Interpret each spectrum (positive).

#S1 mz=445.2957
strong (>30%): 409.272 [C27H37O3+ (2 H2O lost)] 445.293 [C27H41O5+ (precursor)]
medium (5-30%): 95.049 [C6H7O+] 219.174 [C15H23O+] 313.215 [C21H29O2+] 341.210 [C22H29O3+] 391.262 [C27H35O2+ (3 H2O lost)] 410.276 427.058 427.283 [C27H39O4+ (H2O lost)]
weak (<5%): 95.085 109.065 121.065 123.080 145.101 161.132 203.143 267.174 287.200 [C19H27O2+] 295.205 [C21H27O+] 314.219 428.286
Annotation: Ion C27H41O5+, likely [M+H]+ of C27H40O5; structure open. Confidence 0.91. Elutes at 4.7 min.

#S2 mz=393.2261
strong (>30%): 95.049 [C6H7O+] 95.085 [C7H11+] 107.085 [C8H11+] 119.085 [C9H11+] 123.044 [C7H7O2+] 133.101 [C10H13+] 139.039 [C7H7O3+] 145.101 [C11H13+] 153.054 [C8H9O3+] 175.148 [C13H19+] 203.143 [C14H19O+] 221.153 [C14H21O2+] 287.200 [C19H27O2+] 297.184 [C20H25O2+ (C2H8O4 lost)] 325.179 [C21H25O3+ (CH8O3 lost)] 339.195 [C22H27O3+ (3 H2O lost)] 343.189 [C21H27O4+ (CH6O2 lost)] 357.205 [C22H29O4+ (2 H2O lost)] 375.216 [C22H31O5+ (H2O lost)] 393.228 [C22H33O6+ (precursor)]
medium (5-30%): 81.070 [C6H9+] 109.101 [C8H13+] 121.101 147.116 [C11H15+] 149.023 [C8H5O3+] 161.096 [C11H13O+] 271.132 307.168 [C21H23O2+ (CH10O4 lost)]
Annotation: The ion is C22H33O6+. Confidence 1.00. Elutes at 4.7 min.

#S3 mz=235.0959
strong (>30%): 191.070 [C11H11O3+ (C2H4O lost)] 217.085 [C13H13O3+ (H2O lost)] 235.096 [C13H15O4+ (precursor)]
medium (5-30%): 95.085 [C7H11+] 107.085 [C8H11+] 119.085 [C9H11+] 121.101 133.101 [C10H13+] 147.117 [C11H15+ (C2O4 lost)] 161.096 [C11H13O+ (C2H2O3 lost)] 161.132 174.067 175.075 [C11H11O2+ (C2H4O2 lost)] 185.059 [C12H9O2+ (CH6O2 lost)] 189.091 [C12H13O2+ (CH2O2 lost)] 217.121 218.089
weak (<5%): 81.070 [C6H9+] 93.070 [C7H9+] 105.070 157.101 161.060 175.111 175.148 192.074 199.111 207.065 [C11H11O4+ (C2H4 lost)] 217.156
Annotation: Ion C13H15O4+, likely [M+H]+ of C13H14O4; structure open. Confidence 0.83. Elutes at 4.7 min.

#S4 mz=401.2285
strong (>30%): 247.166 [C14H24NaO2+] 401.229 [C22H34NaO5+ (precursor)]
medium (5-30%): 248.170
weak (<5%): 177.052 [C8H10NaO3+]
Annotation: Ion C22H34NaO5+, likely [M+Na]+ of C22H34O5; structure open. Class: Prenol lipids. Confidence 1.00. Elutes at 4.8 min.
Possible structures for C22H34O5 [M+Na]+ (probability): Tricycloalternarene 7b, COC1CCC2=C(CC3C(C(C)CCC(O)C(C)(C)O)=CCC3(C)O2)C1=O: 9%; Tricycloalternarene 7a, COC1CCC(=O)C2=C1OC1(C)CC=C(C(C)CCC(O)C(C)(C)O)C1C2: 7%; not listed: 84%

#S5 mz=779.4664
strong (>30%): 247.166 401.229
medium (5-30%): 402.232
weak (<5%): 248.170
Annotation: Unassigned. Elutes at 4.8 min.

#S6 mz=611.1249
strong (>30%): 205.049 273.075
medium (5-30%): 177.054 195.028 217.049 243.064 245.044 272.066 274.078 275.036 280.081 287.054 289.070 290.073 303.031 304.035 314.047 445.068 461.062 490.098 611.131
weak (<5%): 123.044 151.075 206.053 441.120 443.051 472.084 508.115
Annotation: Unassigned. Elutes at 4.8 min.

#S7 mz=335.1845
strong (>30%): 95.049 [C6H7O+] 121.101 123.044 [C7H7O2+] 155.070 [C8H11O3+] 161.096 [C11H13O+] 163.111 [C11H15O+] 181.122 [C11H17O2+] 239.142 [C17H19O+ (C2H8O4 lost)] 257.153 [C17H21O2+ (C2H6O3 lost)] 267.137 [C18H19O2+ (CH8O3 lost)] 285.148 [C18H21O3+ (CH6O2 lost)] 317.174 [C19H25O4+ (H2O lost)] 335.184 [C19H27O5+ (precursor)]
medium (5-30%): 99.044 [C5H7O2+] 119.085 [C9H11+] 125.059 [C7H9O2+] 145.101 [C11H13+] 175.111 [C12H15O+] 179.106 [C11H15O2+] 193.122 [C12H17O2+] 197.132 [C15H17+] 221.132 [C17H17+] 225.127 [C16H17O+] 243.137 [C16H19O2+ (C3H8O3 lost)] 249.127 [C18H17O+ (CH10O4 lost)] 257.080 299.163 [C19H23O3+ (2 H2O lost)] 303.158 [C18H23O4+ (CH4O lost)]
Annotation: The ion is C19H27O5+. Confidence 1.00. Elutes at 4.8 min.

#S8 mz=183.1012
strong (>30%): 141.054 [C7H9O3+ (C3H6 lost)] 183.101 [C10H15O3+ (precursor)]
medium (5-30%): 123.044 [C7H7O2+ (C3H8O lost)] 142.058 165.091 [C10H13O2+ (H2O lost)]
Annotation: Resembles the [M+H]+ spectrum of 2-Methyl-5-(prop-1-en-2-yl)cyclohex-3-enone (C=C(C)C1C=CC(C)C(=O)C1, m/z 151.1117); the precursor differs by +O2. So [M+H]+ of C10H14O3. Suggests two more oxygens. The scaffold is a hypothesis. Elutes at 4.8 min.

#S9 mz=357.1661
strong (>30%): 177.052 [C8H10NaO3+] 203.104 [C11H16NaO2+] 357.166 [C19H26NaO5+ (precursor)]
medium (5-30%): 178.055 201.088 [C11H14NaO2+] 202.092
weak (<5%): 204.107
Annotation: Ion C19H26NaO5+, likely [M+Na]+ of C19H26O5; structure open. Confidence 0.91. Elutes at 4.9 min.

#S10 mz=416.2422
strong (>30%): 84.044 [C4H6NO+] 152.034 [C7H6NO3+] 173.132 [C13H17+] 188.055 [C7H10NO5+] 210.112 [C11H16NO3+] 229.194 [C17H25+] 370.237 [C23H32NO3+ (CH2O2 lost)] 398.231 [C24H32NO4+ (H2O lost)]
medium (5-30%): 81.070 [C6H9+] 102.055 [C4H8NO2+] 105.070 [C8H9+] 109.065 [C7H9O+] 135.044 [C8H7O2+] 138.055 [C7H8NO2+] 157.101 [C12H13+] 159.116 [C12H15+] 161.132 [C12H17+] 166.086 [C9H12NO2+] 170.044 [C7H8NO4+] 199.148 [C15H19+] 201.163 [C15H21+] 213.163 [C16H21+] 227.179 [C17H23+] 326.210 [C21H28NO2+ (C3H6O3 lost)] 336.195 [C22H26NO2+ (C2H8O3 lost)] 354.205 [C22H28NO3+ (C2H6O2 lost)] 380.220 [C24H30NO3+ (2 H2O lost)] 416.244 [C24H34NO5+ (precursor)]
Annotation: Ion C24H34NO5+, likely [M+H]+ of C24H33NO5; structure open. Confidence 0.99. Elutes at 4.9 min.

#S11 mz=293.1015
strong (>30%): 257.080 [C15H13O4+ (2 H2O lost)] 275.091 [C15H15O5+ (H2O lost)]
medium (5-30%): 201.091 213.091 [C14H13O2+ (CH4O4 lost)] 229.085 [C14H13O3+ (CH2O2 + H2O lost)] 239.070 [C15H11O3+ (3 H2O lost)] 258.084
weak (<5%): 211.075 231.101 [C14H15O3+ (CH2O3 lost)] 274.079 276.094 293.103 [C15H17O6+ (precursor)]
Annotation: [M+H]+, C15H16O6, COc1cc(O)c2c(c1)C1=CC(O)C(O)CC1(C)OC2=O, Altenuene [level 2]. Belongs to Organoheterocyclic compounds / Benzopyrans. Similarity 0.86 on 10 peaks. Elutes at 4.9 min.

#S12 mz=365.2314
strong (>30%): 109.101 [C8H13+] 121.101 123.044 [C7H7O2+] 141.054 [C7H9O3+] 189.163 [C14H21+] 221.117 [C13H17O3+] 319.059 329.210 [C21H29O3+ (2 H2O lost)] 347.054 347.221 [C21H31O4+ (H2O lost)] 365.230 [C21H33O5+ (precursor)]
medium (5-30%): 81.070 [C6H9+] 93.070 [C7H9+] 95.049 [C6H7O+] 95.085 [C7H11+] 107.085 [C8H11+] 119.085 [C9H11+] 133.101 [C10H13+] 135.117 [C10H15+] 145.101 [C11H13+] 147.116 [C11H15+] 159.116 [C12H15+] 187.148 [C14H19+] 203.106 [C13H15O2+] 243.138 293.189 [C21H25O+ (H8O4 lost)] 311.200 [C21H27O2+ (3 H2O lost)] 330.213
Annotation: Ion C21H33O5+, likely [M+H]+ of C21H32O5; structure open. Confidence 0.92. Elutes at 4.9 min.

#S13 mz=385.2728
strong (>30%): 367.262 [C25H35O2+ (H2O lost)] 385.273 [C25H37O3+ (precursor)]
medium (5-30%): 81.070 [C6H9+] 93.070 [C7H9+] 95.085 [C7H11+] 107.085 [C8H11+] 109.101 [C8H13+] 119.085 [C9H11+] 121.101 133.101 [C10H13+] 135.117 [C10H15+] 147.117 [C11H15+] 149.132 [C11H17+] 151.075 [C9H11O2+] 159.116 [C12H15+] 161.132 [C12H17+] 163.148 [C12H19+] 185.132 [C14H17+] 201.163 [C15H21+] 213.127 [C15H17O+] 215.179 [C16H23+] 231.137 [C15H19O2+] 245.151 321.257 [C24H33+ (CH2O2 + H2O lost)] 337.252 [C24H33O+ (CH4O2 lost)] 339.267 [C24H35O+ (CH2O2 lost)] 349.252 [C25H33O+ (2 H2O lost)] 368.266
Annotation: The ion is C25H37O3+. Confidence 1.00. Elutes at 4.9 min.

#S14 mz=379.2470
strong (>30%): 69.070 [C5H9+] 81.070 [C6H9+] 95.049 [C6H7O+] 95.085 [C7H11+] 107.085 [C8H11+] 109.101 [C8H13+] 119.085 [C9H11+] 121.101 123.044 [C7H7O2+] 133.101 [C10H13+] 145.101 [C11H13+] 147.116 [C11H15+] 155.070 [C8H11O3+] 159.116 [C12H15+] 187.148 [C14H19+] 189.163 [C14H21+] 203.142 [C14H19O+] 221.153 [C14H21O2+] 235.132 [C14H19O3+] 311.199 [C21H27O2+ (CH8O3 lost)] 343.189 343.226 [C22H31O3+ (2 H2O lost)] 361.070 361.199 361.237 [C22H33O4+ (H2O lost)] 379.249 [C22H35O5+ (precursor)]
medium (5-30%): 175.148 [C13H19+] 343.045
Annotation: The ion is C22H35O5+. Class: Prenol lipids. Confidence 1.00. Elutes at 4.9 min.

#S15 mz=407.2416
strong (>30%): 109.101 [C8H13+] 123.044 [C7H7O2+] 187.148 [C14H19+] 189.163 [C14H21+] 243.137 [C16H19O2+] 283.205 [C20H27O+] 311.200 [C21H27O2+ (C2H8O4 lost)] 329.210 [C21H29O3+ (C2H6O3 lost)] 371.220 [C23H31O4+ (2 H2O lost)] 407.240 [C23H35O6+ (precursor)]
medium (5-30%): 81.070 [C6H9+] 95.085 [C7H11+] 107.085 [C8H11+] 119.085 [C9H11+] 121.101 133.101 [C10H13+] 145.101 [C11H13+] 147.116 [C11H15+] 159.116 [C12H15+] 201.163 [C15H21+] 203.106 [C13H15O2+] 203.143 [C14H19O+] 205.158 [C14H21O+] 225.127 293.189 [C21H25O+] 347.220 [C21H31O4+ (C2H4O2 lost)] 367.187 389.231 [C23H33O5+ (H2O lost)]
Annotation: Ion C23H35O6+, likely [M+H]+ of C23H34O6; structure open. Class: Prenol lipids. Confidence 0.96. Elutes at 5.0 min.

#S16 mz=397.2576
strong (>30%): 93.070 [C7H9+] 95.085 [C7H11+] 105.070 [C8H9+] 107.085 [C8H11+] 109.101 [C8H13+] 119.085 [C9H11+] 121.101 133.101 [C10H13+] 135.116 [C10H15+] 137.096 [C9H13O+] 145.101 [C11H13+] 147.116 [C11H15+] 149.096 [C10H13O+] 159.116 [C12H15+] 161.132 [C12H17+] 163.111 [C11H15O+] 175.148 [C13H19+] 177.127 [C12H17O+] 189.127 [C13H17O+] 203.143 [C14H19O+] 221.153 [C14H21O2+] 259.205 [C18H27O+] 287.200 [C19H27O2+] 325.215 [C22H29O2+ (H8O4 lost)] 343.226 [C22H31O3+ (3 H2O lost)] 361.236 [C22H33O4+ (2 H2O lost)] 379.247 [C22H35O5+ (H2O lost)]
medium (5-30%): 81.070 [C6H9+]
Annotation: The ion is C22H37O6+. Confidence 0.95. Elutes at 5.0 min.

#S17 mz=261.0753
strong (>30%): 261.075 [C14H13O5+ (precursor)]
medium (5-30%): 177.091 [C11H13O2+ (C3O3 lost)] 187.075 [C12H11O2+ (C2H2O3 lost)] 205.085 [C12H13O3+ (C2O2 lost)] 217.085 [C13H13O3+ (CO2 lost)] 219.065 [C12H11O4+ (C2H2O lost)] 233.080 [C13H13O4+ (CO lost)] 243.065 [C14H11O4+ (H2O lost)]
weak (<5%): 145.064 178.094 191.070 [C11H11O3+ (C3H2O2 lost)] 206.089 215.070 [C13H11O3+ (CH2O2 lost)]
Annotation: The ion is C14H13O5+. Confidence 0.99. Elutes at 5.0 min.

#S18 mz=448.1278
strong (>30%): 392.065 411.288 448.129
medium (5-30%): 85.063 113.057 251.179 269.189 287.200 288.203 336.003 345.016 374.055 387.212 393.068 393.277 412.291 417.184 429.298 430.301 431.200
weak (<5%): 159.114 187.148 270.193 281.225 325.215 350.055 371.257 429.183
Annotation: Not annotated. Elutes at 5.0 min.

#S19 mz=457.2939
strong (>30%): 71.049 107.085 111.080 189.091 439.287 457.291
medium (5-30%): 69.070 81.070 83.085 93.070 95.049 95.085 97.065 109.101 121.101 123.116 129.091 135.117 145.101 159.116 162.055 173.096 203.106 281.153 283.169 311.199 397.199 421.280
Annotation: Not annotated. Elutes at 5.0 min.

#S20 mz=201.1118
strong (>30%): 79.054 [C6H7+] 93.070 [C7H9+] 165.091 [C10H13O2+ (2 H2O lost)] 183.102 [C10H15O3+ (H2O lost)] 201.111 [C10H17O4+ (precursor)]
medium (5-30%): 57.070 [C4H9+] 67.054 [C5H7+] 81.070 [C6H9+] 95.085 [C7H11+] 97.065 [C6H9O+] 109.101 [C8H13+ (C2H4O4 lost)] 119.085 [C9H11+ (CH6O4 lost)] 121.065 [C8H9O+ (C2H8O3 lost)] 121.101 123.044 [C7H7O2+ (C3H10O2 lost)] 123.080 [C8H11O+ (C2H6O3 lost)] 137.096 [C9H13O+ (CH2O2 + H2O lost)] 145.101 147.080 [C10H11O+ (3 H2O lost)] 148.052 154.094 155.096 157.059 158.053 159.054 159.116 166.094 182.089
Annotation: The ion is C10H17O4+. Confidence 1.00. Elutes at 5.0 min.

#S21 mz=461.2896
strong (>30%): 85.065 [C5H9O+] 95.049 [C6H7O+] 113.059 [C6H9O2+] 265.158 407.257 [C27H35O3+ (3 H2O lost)] 425.267 [C27H37O4+ (2 H2O lost)] 443.277 [C27H39O5+ (H2O lost)] 461.288 [C27H41O6+ (precursor)]
medium (5-30%): 81.070 [C6H9+] 95.085 [C7H11+] 107.085 [C8H11+] 109.065 [C7H9O+] 121.065 [C8H9O+] 123.080 [C8H11O+] 137.096 [C9H13O+] 161.096 [C11H13O+] 283.169 [C19H23O2+] 287.200 [C19H27O2+] 295.204 [C21H27O+] 305.211 [C19H29O3+] 311.199 [C21H27O2+] 313.216 [C21H29O2+] 376.048 385.236 [C24H33O4+ (C3H8O2 lost)] 389.246 [C27H33O2+ (H8O4 lost)] 393.226 [C22H33O6+ (C5H8 lost)] 420.213 426.271
Annotation: The ion is C27H41O6+. Confidence 1.00. Elutes at 5.0 min.

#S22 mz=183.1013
strong (>30%): 141.054 [C7H9O3+ (C3H6 lost)] 183.101 [C10H15O3+ (precursor)]
medium (5-30%): 123.044 [C7H7O2+ (C3H8O lost)] 165.091 [C10H13O2+ (H2O lost)]
weak (<5%): 125.059 [C7H9O2+ (C3H6O lost)] 139.075 [C8H11O2+ (C2H4O lost)] 142.058
Annotation: Level 3: related to the [M+H]+ ion of 2-Methyl-5-(prop-1-en-2-yl)cyclohex-3-enone, C=C(C)C1C=CC(C)C(=O)C1, with +O2 (+31.9898 Da). So [M+H]+ of C10H14O3. Reads as two more oxygens. The scaffold is a hypothesis. May be an in-source fragment of S20. Elutes at 5.0 min.

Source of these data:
Source: Alternaria
MS platform: Q Exactive
Time: 3 weeks
Method: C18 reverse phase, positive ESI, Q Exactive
Extract: ethyl acetate
Material: fungal culture extract
Dataset: Chemical and Genetic Fungal Diversity
Keywords: LCMS, ALTERNARIA
